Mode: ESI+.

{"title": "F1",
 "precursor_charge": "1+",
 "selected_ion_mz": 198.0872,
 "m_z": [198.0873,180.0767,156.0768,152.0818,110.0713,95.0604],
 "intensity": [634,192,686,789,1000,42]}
[M+H]+ of N-Acetylhistidine (C8H11N3O3); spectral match. CC(=O)NC(Cc1cnc[nH]1)C(=O)O. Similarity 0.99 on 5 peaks. Retention 131 s.
Peak formulas, by exact mass: 95.0604 C5H7N2+ | 110.0713 C5H8N3+ histidine immonium | 152.0818 C7H10N3O+ (loss of CH2O2) | 156.0768 C6H10N3O2+ (loss of C2H2O) | 180.0767 C8H10N3O2+ (loss of H2O) | 198.0873 C8H12N3O3+ precursor

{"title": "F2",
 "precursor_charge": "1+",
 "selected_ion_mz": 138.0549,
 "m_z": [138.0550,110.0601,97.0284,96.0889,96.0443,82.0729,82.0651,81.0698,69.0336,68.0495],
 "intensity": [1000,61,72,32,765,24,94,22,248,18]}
Composition C7H8NO2+; not identified further. Retention 129 s.
Peak formulas, by exact mass: 69.0336 C4H5O+ (loss of C3H3NO) | 82.0651 C5H8N+ (loss of C2O2) | 96.0443 C5H6NO+ (loss of C2H2O) | 97.0284 C5H5O2+ (loss of C2H3N) | 110.0601 C6H8NO+ (loss of CO) | 138.0550 C7H8NO2+ precursor

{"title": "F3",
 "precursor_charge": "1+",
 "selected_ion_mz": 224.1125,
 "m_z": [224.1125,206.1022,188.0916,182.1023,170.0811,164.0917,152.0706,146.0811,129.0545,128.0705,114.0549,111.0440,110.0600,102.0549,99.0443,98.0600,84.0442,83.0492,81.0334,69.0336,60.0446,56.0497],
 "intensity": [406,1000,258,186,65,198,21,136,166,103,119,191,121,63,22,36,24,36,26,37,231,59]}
Likely formula C8H17NO6 ([M+H]+, ion C8H18NO6+). Retention 128 s.
Possible structures for C8H17NO6 [M+H]+ (probability): N-(1,3,4,5,6-pentahydroxyhexan-2-yl)acetamide, CC(=O)NC(CO)C(O)C(O)C(O)CO (0.45) | N-[(2S,3R,4R,5R)-2,3,4,5,6-pentahydroxyhexyl]acetamide, CC(=O)NCC(O)C(O)C(O)C(O)CO (0.10) | CC(=O)NC(CO)C(O)C(CO)OCO (0.04) | none of these (0.41)
Peak formulas, by exact mass: 56.0497 C3H6N+ | 60.0446 C2H6NO+ | 102.0549 C4H8NO2+ | 110.0600 C6H8NO+ | 111.0440 C6H7O2+ | 114.0549 C5H8NO2+ | 128.0705 C6H10NO2+ (loss of C2H8O4) | 129.0545 C6H9O3+ (loss of C2H9NO3) | 146.0811 C6H12NO3+ (loss of C2H6O3) | 164.0917 C6H14NO4+ (loss of C2H4O2) | 170.0811 C8H12NO3+ (loss of 3 H2O) | 182.1023 C6H16NO5+ (loss of C2H2O) | 188.0916 C8H14NO4+ (loss of 2 H2O) | 206.1022 C8H16NO5+ (loss of H2O) | 224.1125 C8H18NO6+ precursor

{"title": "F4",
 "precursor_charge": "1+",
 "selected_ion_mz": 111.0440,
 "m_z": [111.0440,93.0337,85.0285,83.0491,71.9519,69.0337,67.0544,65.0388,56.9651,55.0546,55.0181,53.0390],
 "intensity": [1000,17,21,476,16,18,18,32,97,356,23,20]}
Composition C6H7O2+; not identified further. Retention 129 s.
Peak formulas, by exact mass: 53.0390 C4H5+ (loss of C2H2O2) | 55.0181 C3H3O+ (loss of C3H4O) | 55.0546 C4H7+ (loss of C2O2) | 65.0388 C5H5+ (loss of CH2O2) | 83.0491 C5H7O+ (loss of CO) | 85.0285 C4H5O2+ (loss of C2H2) | 111.0440 C6H7O2+ precursor

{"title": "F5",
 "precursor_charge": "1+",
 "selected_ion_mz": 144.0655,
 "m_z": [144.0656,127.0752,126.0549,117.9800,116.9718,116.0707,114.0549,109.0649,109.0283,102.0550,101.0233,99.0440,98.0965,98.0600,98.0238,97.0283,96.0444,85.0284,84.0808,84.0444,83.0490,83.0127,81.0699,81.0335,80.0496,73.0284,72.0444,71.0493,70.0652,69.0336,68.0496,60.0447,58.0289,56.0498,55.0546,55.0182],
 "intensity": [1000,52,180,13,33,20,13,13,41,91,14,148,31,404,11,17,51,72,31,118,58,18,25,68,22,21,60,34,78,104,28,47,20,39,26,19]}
Composition C6H10NO3+; not identified further. Possibly formed in the source. Retention 131 s.
Peak formulas, by exact mass: 55.0182 C3H3O+ (loss of C3H7NO2) | 55.0546 C4H7+ (loss of C2H3NO3) | 56.0498 C3H6N+ (loss of C3H4O3) | 58.0289 C2H4NO+ (loss of C4H6O2) | 60.0447 C2H6NO+ (loss of C4H4O2) | 68.0496 C4H6N+ (loss of C2H4O3) | 69.0336 C4H5O+ (loss of C2H5NO2) | 70.0652 C4H8N+ (loss of C2H2O3) | 71.0493 C4H7O+ (loss of C2H3NO2) | 72.0444 C3H6NO+ (loss of C3H4O2) | 73.0284 C3H5O2+ (loss of C3H5NO) | 80.0496 C5H6N+ (loss of CH2O2 + H2O) | 81.0335 C5H5O+ (loss of CH5NO2) | 83.0127 C4H3O2+ (loss of C2H7NO) | 83.0490 C5H7O+ (loss of CH3NO2) | 84.0444 C4H6NO+ (loss of C2H4O2) | 85.0284 C4H5O2+ (loss of C2H5NO) | 96.0444 C5H6NO+ (loss of CH4O2) | 97.0283 C5H5O2+ (loss of CH5NO) | 98.0600 C5H8NO+ (loss of CH2O2) | 99.0440 C5H7O2+ (loss of CH3NO) | 102.0550 C4H8NO2+ (loss of C2H2O) | 109.0283 C6H5O2+ (loss of H2O + NH3) | 116.0707 C5H10NO2+ (loss of CO) | 126.0549 C6H8NO2+ (loss of H2O) | 144.0656 C6H10NO3+ precursor

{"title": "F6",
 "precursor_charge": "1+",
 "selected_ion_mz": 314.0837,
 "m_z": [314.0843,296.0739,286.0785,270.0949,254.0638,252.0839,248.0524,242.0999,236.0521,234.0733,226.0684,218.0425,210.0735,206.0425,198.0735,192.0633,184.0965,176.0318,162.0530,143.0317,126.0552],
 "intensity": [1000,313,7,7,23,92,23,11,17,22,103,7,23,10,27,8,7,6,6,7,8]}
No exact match. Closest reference: N-acetylneuraminate, CC(=O)NC1C(O)CC(O)(C(=O)O)OC1C(O)C(O)CO ([M+Na]+ 332.0952), shifted by -18.0106 (-H2O). (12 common, 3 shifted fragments) That gives C11H17NNaO8+. Treat the relationship as a lead only. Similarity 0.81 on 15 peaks. Retention 120 s.
Peak formulas, by exact mass: 143.0317 C4H8NaO4+ | 162.0530 C7H9NNaO2+ | 176.0318 C7H7NNaO3+ | 192.0633 C8H11NNaO3+ | 198.0735 C7H13NNaO4+ | 210.0735 C8H13NNaO4+ | 226.0684 C8H13NNaO5+ (loss of C3H4O3) | 234.0733 C10H13NNaO4+ (loss of CH4O4) | 236.0521 C9H11NNaO5+ (loss of C2H6O3) | 242.0999 C9H17NNaO5+ (loss of C2O3) | 252.0839 C10H15NNaO5+ (loss of CH2O3) | 254.0638 C9H13NNaO6+ (loss of C2H4O2) | 270.0949 C10H17NNaO6+ (loss of CO2) | 296.0739 C11H15NNaO7+ (loss of H2O) | 314.0843 C11H17NNaO8+ precursor

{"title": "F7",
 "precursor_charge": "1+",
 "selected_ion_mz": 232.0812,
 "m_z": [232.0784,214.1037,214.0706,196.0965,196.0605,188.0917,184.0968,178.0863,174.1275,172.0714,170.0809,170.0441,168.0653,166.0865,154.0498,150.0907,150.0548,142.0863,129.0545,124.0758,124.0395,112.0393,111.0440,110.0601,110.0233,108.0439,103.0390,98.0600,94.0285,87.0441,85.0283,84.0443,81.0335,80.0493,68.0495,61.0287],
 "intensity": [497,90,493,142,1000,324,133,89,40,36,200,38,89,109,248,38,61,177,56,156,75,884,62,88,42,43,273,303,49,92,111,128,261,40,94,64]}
Composition C9H14NO6+; not identified further. Retention 121 s.
Peak formulas, by exact mass: 61.0287 C2H5O2+ | 68.0495 C4H6N+ | 80.0493 C5H6N+ | 81.0335 C5H5O+ | 84.0443 C4H6NO+ | 85.0283 C4H5O2+ | 87.0441 C4H7O2+ | 94.0285 C5H4NO+ | 98.0600 C5H8NO+ | 103.0390 C4H7O3+ | 108.0439 C6H6NO+ | 110.0233 C5H4NO2+ | 110.0601 C6H8NO+ | 111.0440 C6H7O2+ | 112.0393 C5H6NO2+ | 124.0395 C6H6NO2+ | 124.0758 C7H10NO+ | 129.0545 C6H9O3+ | 142.0863 C7H12NO2+ (loss of C2H2O4) | 150.0548 C8H8NO2+ (loss of CH6O4) | 154.0498 C7H8NO3+ (loss of C2H6O3) | 168.0653 C8H10NO3+ (loss of CH2O2 + H2O) | 170.0809 C8H12NO3+ (loss of CH2O3) | 188.0917 C8H14NO4+ (loss of CO2) | 196.0605 C9H10NO4+ (loss of 2 H2O) | 214.0706 C9H12NO5+ (loss of H2O)

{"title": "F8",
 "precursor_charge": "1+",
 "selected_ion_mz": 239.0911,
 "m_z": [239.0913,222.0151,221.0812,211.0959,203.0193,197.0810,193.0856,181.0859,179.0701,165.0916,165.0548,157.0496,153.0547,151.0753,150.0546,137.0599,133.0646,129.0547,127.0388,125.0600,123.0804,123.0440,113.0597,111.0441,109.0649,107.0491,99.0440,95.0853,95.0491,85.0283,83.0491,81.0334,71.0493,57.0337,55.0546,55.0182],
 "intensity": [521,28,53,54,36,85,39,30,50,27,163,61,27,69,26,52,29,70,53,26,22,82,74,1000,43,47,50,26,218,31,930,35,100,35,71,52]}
Composition C12H15O5+; not identified further. Retention 132 s.
Peak formulas, by exact mass: 55.0182 C3H3O+ | 55.0546 C4H7+ | 71.0493 C4H7O+ | 83.0491 C5H7O+ | 95.0491 C6H7O+ | 99.0440 C5H7O2+ | 107.0491 C7H7O+ | 109.0649 C7H9O+ | 111.0441 C6H7O2+ | 113.0597 C6H9O2+ | 123.0440 C7H7O2+ | 127.0388 C6H7O3+ | 129.0547 C6H9O3+ | 137.0599 C8H9O2+ | 151.0753 C9H11O2+ (loss of C3H4O3) | 157.0496 C7H9O4+ (loss of C5H6O) | 165.0548 C9H9O3+ (loss of C3H6O2) | 179.0701 C10H11O3+ (loss of C2H4O2) | 197.0810 C10H13O4+ (loss of C2H2O) | 211.0959 C11H15O4+ (loss of CO) | 221.0812 C12H13O4+ (loss of H2O) | 239.0913 C12H15O5+ precursor

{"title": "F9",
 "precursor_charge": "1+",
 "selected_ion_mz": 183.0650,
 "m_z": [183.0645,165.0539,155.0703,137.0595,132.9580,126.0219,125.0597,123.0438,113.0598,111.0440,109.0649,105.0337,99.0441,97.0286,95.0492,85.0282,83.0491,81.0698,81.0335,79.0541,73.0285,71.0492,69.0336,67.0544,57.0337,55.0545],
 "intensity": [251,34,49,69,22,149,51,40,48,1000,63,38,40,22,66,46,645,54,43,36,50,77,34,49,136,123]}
Composition C9H11O4+; not identified further. Retention 131 s.
Peak formulas, by exact mass: 55.0545 C4H7+ | 57.0337 C3H5O+ | 67.0544 C5H7+ | 71.0492 C4H7O+ | 73.0285 C3H5O2+ | 81.0335 C5H5O+ | 81.0698 C6H9+ | 83.0491 C5H7O+ | 85.0282 C4H5O2+ (loss of C5H6O2) | 95.0492 C6H7O+ (loss of C3H4O3) | 99.0441 C5H7O2+ (loss of C4H4O2) | 109.0649 C7H9O+ (loss of C2H2O3) | 111.0440 C6H7O2+ (loss of C3H4O2) | 113.0598 C6H9O2+ (loss of C3H2O2) | 123.0438 C7H7O2+ (loss of C2H4O2) | 125.0597 C7H9O2+ (loss of C2H2O2) | 137.0595 C8H9O2+ (loss of CH2O2) | 155.0703 C8H11O3+ (loss of CO) | 183.0645 C9H11O4+ precursor

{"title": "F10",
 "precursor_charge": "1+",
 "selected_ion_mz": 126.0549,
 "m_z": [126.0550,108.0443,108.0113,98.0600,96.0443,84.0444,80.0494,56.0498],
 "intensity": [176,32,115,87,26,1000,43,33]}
Composition C6H8NO2+; not identified further. Possibly formed in the source. Retention 128 s.
Peak formulas, by exact mass: 80.0494 C5H6N+ (loss of CH2O2) | 84.0444 C4H6NO+ (loss of C2H2O) | 98.0600 C5H8NO+ (loss of CO) | 126.0550 C6H8NO2+ precursor

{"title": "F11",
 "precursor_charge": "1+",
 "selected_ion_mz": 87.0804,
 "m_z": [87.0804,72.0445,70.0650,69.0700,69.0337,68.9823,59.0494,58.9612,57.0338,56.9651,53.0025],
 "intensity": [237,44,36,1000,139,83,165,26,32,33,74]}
Likely formula C5H10O ([M+H]+, ion C5H11O+). Retention 130 s.
Possible structures for C5H10O [M+H]+ (probability): 2-methyl-3-buten-2-ol, C=CC(C)(C)O (0.26) | Cyclopentanol, OC1CCCC1 (0.08) | 2-Pentanone, CCCC(C)=O (0.03) | Isovaleraldehyde, CC(C)CC=O (0.03) | 2-methylbutanal, CCC(C)C=O (0.03) | none of these (0.57)
Peak formulas, by exact mass: 59.0494 C3H7O+ (loss of C2H4) | 69.0700 C5H9+ (loss of H2O) | 87.0804 C5H11O+ precursor

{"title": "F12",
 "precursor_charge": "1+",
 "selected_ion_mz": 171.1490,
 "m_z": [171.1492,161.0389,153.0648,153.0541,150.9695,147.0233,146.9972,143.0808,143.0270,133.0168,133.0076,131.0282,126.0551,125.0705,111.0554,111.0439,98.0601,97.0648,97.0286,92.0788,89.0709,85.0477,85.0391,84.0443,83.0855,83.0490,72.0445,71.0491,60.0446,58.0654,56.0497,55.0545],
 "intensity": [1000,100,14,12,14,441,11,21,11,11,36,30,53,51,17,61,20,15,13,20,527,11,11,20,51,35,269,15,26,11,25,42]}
Likely formula C9H18N2O ([M+H]+, ion C9H19N2O+). Retention 127 s.
Peak formulas, by exact mass: 55.0545 C4H7+ | 56.0497 C3H6N+ | 60.0446 C2H6NO+ | 72.0445 C3H6NO+ (loss of C6H13N) | 83.0490 C5H7O+ (loss of C4H12N2) | 83.0855 C6H11+ (loss of C3H8N2O) | 89.0709 C3H9N2O+ (loss of C6H10) | 171.1492 C9H19N2O+ precursor

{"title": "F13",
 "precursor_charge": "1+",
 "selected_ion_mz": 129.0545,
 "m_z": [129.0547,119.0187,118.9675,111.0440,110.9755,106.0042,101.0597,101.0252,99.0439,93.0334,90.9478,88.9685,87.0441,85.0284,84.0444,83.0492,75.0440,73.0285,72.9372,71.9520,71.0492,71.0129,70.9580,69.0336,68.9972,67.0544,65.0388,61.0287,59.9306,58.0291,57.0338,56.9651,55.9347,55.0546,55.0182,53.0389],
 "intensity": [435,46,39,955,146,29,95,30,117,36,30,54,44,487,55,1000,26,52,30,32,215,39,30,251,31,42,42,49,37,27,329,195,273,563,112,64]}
Composition C6H9O3+; not identified further. Possibly formed in the source. Retention 129 s.
Peak formulas, by exact mass: 53.0389 C4H5+ (loss of C2H4O3) | 55.0182 C3H3O+ (loss of C3H6O2) | 55.0546 C4H7+ (loss of C2H2O3) | 57.0338 C3H5O+ (loss of C3H4O2) | 61.0287 C2H5O2+ (loss of C4H4O) | 65.0388 C5H5+ (loss of CH2O2 + H2O) | 67.0544 C5H7+ (loss of CH2O3) | 69.0336 C4H5O+ (loss of C2H4O2) | 71.0492 C4H7O+ (loss of C2H2O2) | 73.0285 C3H5O2+ (loss of C3H4O) | 83.0492 C5H7O+ (loss of CH2O2) | 85.0284 C4H5O2+ (loss of C2H4O) | 87.0441 C4H7O2+ (loss of C2H2O) | 99.0439 C5H7O2+ (loss of CH2O) | 101.0597 C5H9O2+ (loss of CO) | 111.0440 C6H7O2+ (loss of H2O) | 129.0547 C6H9O3+ precursor

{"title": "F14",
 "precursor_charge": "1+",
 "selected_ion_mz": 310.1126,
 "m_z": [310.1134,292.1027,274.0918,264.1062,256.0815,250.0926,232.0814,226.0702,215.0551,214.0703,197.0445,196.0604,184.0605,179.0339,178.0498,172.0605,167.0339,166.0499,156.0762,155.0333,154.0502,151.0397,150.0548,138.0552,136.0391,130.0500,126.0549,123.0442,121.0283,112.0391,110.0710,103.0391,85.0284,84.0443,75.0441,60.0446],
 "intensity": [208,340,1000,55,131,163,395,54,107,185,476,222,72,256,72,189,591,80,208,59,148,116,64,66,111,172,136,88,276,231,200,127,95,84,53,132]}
N-acetylneuraminate, C11H19NO9, [M+H]+, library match (level 2). SMILES CC(=O)NC1C(O)CC(O)(C(=O)O)OC1C(O)C(O)CO. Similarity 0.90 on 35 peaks. Retention 129 s.
Peak formulas, by exact mass: 60.0446 C2H6NO+ | 85.0284 C4H5O2+ | 103.0391 C4H7O3+ | 112.0391 C5H6NO2+ | 121.0283 C7H5O2+ | 123.0442 C7H7O2+ | 126.0549 C6H8NO2+ | 130.0500 C5H8NO3+ | 136.0391 C7H6NO2+ | 138.0552 C7H8NO2+ | 150.0548 C8H8NO2+ | 151.0397 C8H7O3+ | 154.0502 C7H8NO3+ | 155.0333 C7H7O4+ | 166.0499 C8H8NO3+ | 167.0339 C8H7O4+ | 172.0605 C7H10NO4+ | 178.0498 C9H8NO3+ | 179.0339 C9H7O4+ | 184.0605 C8H10NO4+ | 196.0604 C9H10NO4+ | 197.0445 C9H9O5+ | 214.0703 C9H12NO5+ (loss of C2H8O4) | 215.0551 C9H11O6+ (loss of C2H9NO3) | 226.0702 C10H12NO5+ (loss of CH8O4) | 232.0814 C9H14NO6+ (loss of C2H6O3) | 250.0926 C9H16NO7+ (piece *C(O)C1OC(O)(C(=O)O)CC(O)C1NC(C)=O) | 256.0815 C11H14NO6+ (loss of 3 H2O) | 274.0918 C11H16NO7+ (loss of 2 H2O) | 292.1027 C11H18NO8+ (loss of H2O) | 310.1134 C11H20NO9+ precursor

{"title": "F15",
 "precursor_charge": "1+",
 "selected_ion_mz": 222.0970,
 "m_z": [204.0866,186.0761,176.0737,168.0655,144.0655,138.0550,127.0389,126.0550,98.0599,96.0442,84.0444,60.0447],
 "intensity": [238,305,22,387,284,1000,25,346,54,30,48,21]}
C8H15NO6, seen as [M+H]+. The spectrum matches N-acetylglucosamine, CC(=O)NC1C(O)OC(CO)C(O)C1O (MSI level 2). Ambiguous: N-Acetyl-D-Mannosamine (CC(=O)NC(C=O)C(O)C(O)C(O)CO) fits too. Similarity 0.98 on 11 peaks. Retention 123 s.
Peak formulas, by exact mass: 60.0447 C2H6NO+ | 84.0444 C4H6NO+ | 96.0442 C5H6NO+ | 98.0599 C5H8NO+ | 126.0550 C6H8NO2+ (loss of C2H8O4) | 127.0389 C6H7O3+ (loss of C2H9NO3) | 138.0550 C7H8NO2+ (loss of CH8O4) | 144.0655 C6H10NO3+ (loss of C2H6O3) | 168.0655 C8H10NO3+ (loss of 3 H2O) | 186.0761 C8H12NO4+ (loss of 2 H2O) | 204.0866 C8H14NO5+ (loss of H2O)

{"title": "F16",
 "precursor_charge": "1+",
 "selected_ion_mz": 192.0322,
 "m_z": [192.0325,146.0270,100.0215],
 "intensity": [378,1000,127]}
Composition C6H10NO4S+; not identified further. Class: Carboxylic acids and derivatives. Retention 129 s.
Possible structures for C6H9NO4S [M+H]+ (probability): 2-methyl-1,3-thiazolidine-2,4-dicarboxylic acid, CC1(C(=O)O)NC(C(=O)O)CS1 (0.13) | none of these (0.87)
Peak formulas, by exact mass: 100.0215 C4H6NS+ (loss of C2H4O4) | 146.0270 C5H8NO2S+ (loss of CH2O2) | 192.0325 C6H10NO4S+ precursor

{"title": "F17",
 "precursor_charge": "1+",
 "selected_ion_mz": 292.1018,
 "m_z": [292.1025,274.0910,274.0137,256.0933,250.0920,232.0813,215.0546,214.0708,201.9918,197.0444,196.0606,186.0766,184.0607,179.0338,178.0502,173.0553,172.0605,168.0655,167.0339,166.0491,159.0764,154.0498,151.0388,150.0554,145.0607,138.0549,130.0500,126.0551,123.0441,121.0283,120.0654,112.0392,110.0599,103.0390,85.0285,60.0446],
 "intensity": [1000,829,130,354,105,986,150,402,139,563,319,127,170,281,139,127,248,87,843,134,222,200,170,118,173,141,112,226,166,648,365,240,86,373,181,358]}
Composition C11H18NO8+; not identified further. May be an in-source fragment of F14. Retention 129 s.
Peak formulas, by exact mass: 60.0446 C2H6NO+ | 85.0285 C4H5O2+ | 103.0390 C4H7O3+ | 110.0599 C6H8NO+ | 112.0392 C5H6NO2+ | 120.0654 C4H10NO3+ | 121.0283 C7H5O2+ | 123.0441 C7H7O2+ | 126.0551 C6H8NO2+ | 130.0500 C5H8NO3+ | 138.0549 C7H8NO2+ | 150.0554 C8H8NO2+ | 151.0388 C8H7O3+ | 154.0498 C7H8NO3+ | 166.0491 C8H8NO3+ | 167.0339 C8H7O4+ | 168.0655 C8H10NO3+ | 172.0605 C7H10NO4+ | 178.0502 C9H8NO3+ | 179.0338 C9H7O4+ | 184.0607 C8H10NO4+ | 186.0766 C8H12NO4+ | 196.0606 C9H10NO4+ (loss of C2H8O4) | 197.0444 C9H9O5+ (loss of C2H9NO3) | 214.0708 C9H12NO5+ (loss of C2H6O3) | 215.0546 C9H11O6+ (loss of C2H7NO2) | 232.0813 C9H14NO6+ (loss of C2H4O2) | 250.0920 C9H16NO7+ (loss of C2H2O) | 274.0910 C11H16NO7+ (loss of H2O) | 292.1025 C11H18NO8+ precursor

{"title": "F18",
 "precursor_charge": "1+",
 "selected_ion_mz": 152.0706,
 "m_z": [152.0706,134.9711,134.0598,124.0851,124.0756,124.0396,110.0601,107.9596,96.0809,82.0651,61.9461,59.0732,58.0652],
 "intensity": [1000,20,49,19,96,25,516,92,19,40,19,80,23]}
Composition C8H10NO2+; not identified further. Retention 120 s.
Peak formulas, by exact mass: 82.0651 C5H8N+ (loss of C3H2O2) | 110.0601 C6H8NO+ (loss of C2H2O) | 124.0396 C6H6NO2+ (loss of C2H4) | 124.0756 C7H10NO+ (loss of CO) | 134.0598 C8H8NO+ (loss of H2O) | 152.0706 C8H10NO2+ precursor

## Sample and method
Organism or sample type: Homo sapiens
Material: meconium
Method: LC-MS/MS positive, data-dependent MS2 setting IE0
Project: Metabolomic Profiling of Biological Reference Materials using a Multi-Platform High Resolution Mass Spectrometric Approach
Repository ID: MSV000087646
